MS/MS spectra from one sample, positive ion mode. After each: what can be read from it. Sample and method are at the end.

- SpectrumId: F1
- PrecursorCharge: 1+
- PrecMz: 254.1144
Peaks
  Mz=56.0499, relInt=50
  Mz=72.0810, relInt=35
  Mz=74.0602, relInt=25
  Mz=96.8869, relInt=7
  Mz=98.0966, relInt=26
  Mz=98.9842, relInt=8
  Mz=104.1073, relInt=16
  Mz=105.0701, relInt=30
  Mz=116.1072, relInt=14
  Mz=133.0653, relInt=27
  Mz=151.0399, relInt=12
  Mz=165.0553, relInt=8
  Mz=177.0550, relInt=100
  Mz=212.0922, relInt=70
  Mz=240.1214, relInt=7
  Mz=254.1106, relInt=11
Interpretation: Level 4: C11H15N3O4 | [M+H]+. RT = 4.6 min.
Assigned peaks: 56.0499 C3H6N+ loss of C8H10N2O4 | 72.0810 C4H10N+ loss of C7H6N2O4 | 74.0602 C3H8NO+ loss of C8H8N2O3 | 98.0966 C6H12N+ loss of C5H4N2O4 | 105.0701 C8H9+ loss of C3H7N3O4 | 133.0653 C9H9O+ loss of C2H7N3O3 | 151.0399 C8H7O3+ loss of C3H9N3O | 165.0553 C9H9O3+ loss of C2H7N3O | 177.0550 C10H9O3+ loss of CH7N3O | 212.0922 C10H14NO4+ loss of CH2N2

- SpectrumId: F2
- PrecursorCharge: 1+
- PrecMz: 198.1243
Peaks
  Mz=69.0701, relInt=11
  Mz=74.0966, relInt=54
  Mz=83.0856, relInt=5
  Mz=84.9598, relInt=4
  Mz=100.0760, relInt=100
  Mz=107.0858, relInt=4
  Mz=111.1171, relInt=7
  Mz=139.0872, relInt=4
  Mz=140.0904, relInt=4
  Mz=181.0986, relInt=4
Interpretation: Composition C9H16N3O2+; not identified further. RT = 5.2 min.
Assigned peaks: 69.0701 C5H9+ loss of C4H7N3O2 | 74.0966 C4H12N+ loss of C5H4N2O2 | 83.0856 C6H11+ loss of C3H5N3O2 | 100.0760 C5H10NO+ loss of C4H6N2O | 111.1171 C8H15+ loss of CHN3O2 | 139.0872 C7H11N2O+ loss of C2H5NO

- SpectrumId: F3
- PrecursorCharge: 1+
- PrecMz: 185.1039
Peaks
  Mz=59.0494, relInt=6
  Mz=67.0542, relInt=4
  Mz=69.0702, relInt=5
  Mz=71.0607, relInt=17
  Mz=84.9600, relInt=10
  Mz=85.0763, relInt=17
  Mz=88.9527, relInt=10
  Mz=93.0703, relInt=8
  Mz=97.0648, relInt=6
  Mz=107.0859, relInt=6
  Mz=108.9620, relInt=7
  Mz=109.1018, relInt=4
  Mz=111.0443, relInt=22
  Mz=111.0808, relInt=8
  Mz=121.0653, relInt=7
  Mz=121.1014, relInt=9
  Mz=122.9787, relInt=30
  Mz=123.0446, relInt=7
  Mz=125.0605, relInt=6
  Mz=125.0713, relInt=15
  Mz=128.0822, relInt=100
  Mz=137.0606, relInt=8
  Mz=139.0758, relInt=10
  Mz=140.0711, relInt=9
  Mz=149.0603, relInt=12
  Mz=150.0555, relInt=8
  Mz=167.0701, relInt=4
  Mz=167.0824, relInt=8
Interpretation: Ion C7H13N4O2+, likely [M+H]+ of C7H12N4O2; structure open. RT = 5.6 min.
Candidates for C7H12N4O2 [M+H]+, with the chance of each: CN1C(=O)N(C)C2C1NC(=O)N2C, p=0.10 | none of these, p=0.90
Assigned peaks: 59.0494 C3H7O+ loss of C4H6N4O | 69.0702 C5H9+ loss of C2H4N4O2 | 71.0607 C3H7N2+ loss of C4H6N2O2 | 85.0763 C4H9N2+ loss of C3H4N2O2 | 125.0713 C6H9N2O+ loss of CH4N2O | 128.0822 C5H10N3O+ loss of C2H3NO

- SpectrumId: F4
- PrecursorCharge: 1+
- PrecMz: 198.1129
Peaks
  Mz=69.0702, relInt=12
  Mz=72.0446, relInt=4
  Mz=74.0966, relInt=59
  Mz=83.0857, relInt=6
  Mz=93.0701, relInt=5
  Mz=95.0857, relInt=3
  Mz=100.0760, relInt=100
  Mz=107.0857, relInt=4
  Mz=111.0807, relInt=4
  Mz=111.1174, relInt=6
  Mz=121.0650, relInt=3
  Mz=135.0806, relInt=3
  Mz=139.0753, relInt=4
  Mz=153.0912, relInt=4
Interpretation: Composition C10H16NO3+; not identified further. RT = 7.4 min.
Assigned peaks: 69.0702 C5H9+ loss of C5H7NO3 | 83.0857 C6H11+ loss of C4H5NO3 | 93.0701 C7H9+ loss of C3H7NO3 | 111.1174 C8H15+ loss of C2HNO3 | 139.0753 C8H11O2+ loss of C2H5NO | 153.0912 C9H13O2+ loss of CH3NO

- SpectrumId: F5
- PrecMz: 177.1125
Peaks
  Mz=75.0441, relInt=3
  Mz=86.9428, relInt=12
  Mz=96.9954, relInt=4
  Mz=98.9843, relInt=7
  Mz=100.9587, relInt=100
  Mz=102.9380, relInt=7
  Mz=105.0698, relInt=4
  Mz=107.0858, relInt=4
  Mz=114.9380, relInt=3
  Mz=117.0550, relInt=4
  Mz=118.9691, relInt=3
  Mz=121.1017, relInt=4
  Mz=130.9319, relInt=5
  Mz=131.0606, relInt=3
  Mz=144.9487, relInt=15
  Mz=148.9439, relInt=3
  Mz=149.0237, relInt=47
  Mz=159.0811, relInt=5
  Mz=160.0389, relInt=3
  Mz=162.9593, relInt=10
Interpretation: Unassigned. RT = 8.1 min

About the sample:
Instrument: Q Exactive
Preparation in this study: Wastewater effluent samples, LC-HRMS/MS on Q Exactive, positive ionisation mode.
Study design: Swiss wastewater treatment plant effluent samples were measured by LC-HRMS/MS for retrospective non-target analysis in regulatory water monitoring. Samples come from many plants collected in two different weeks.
Material: wastewater effluent
Method: positive mode LC-MS/MS Q Exactive
Dataset: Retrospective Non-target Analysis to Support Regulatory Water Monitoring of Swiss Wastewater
Keywords: wastewater, wastewater effluent
Repository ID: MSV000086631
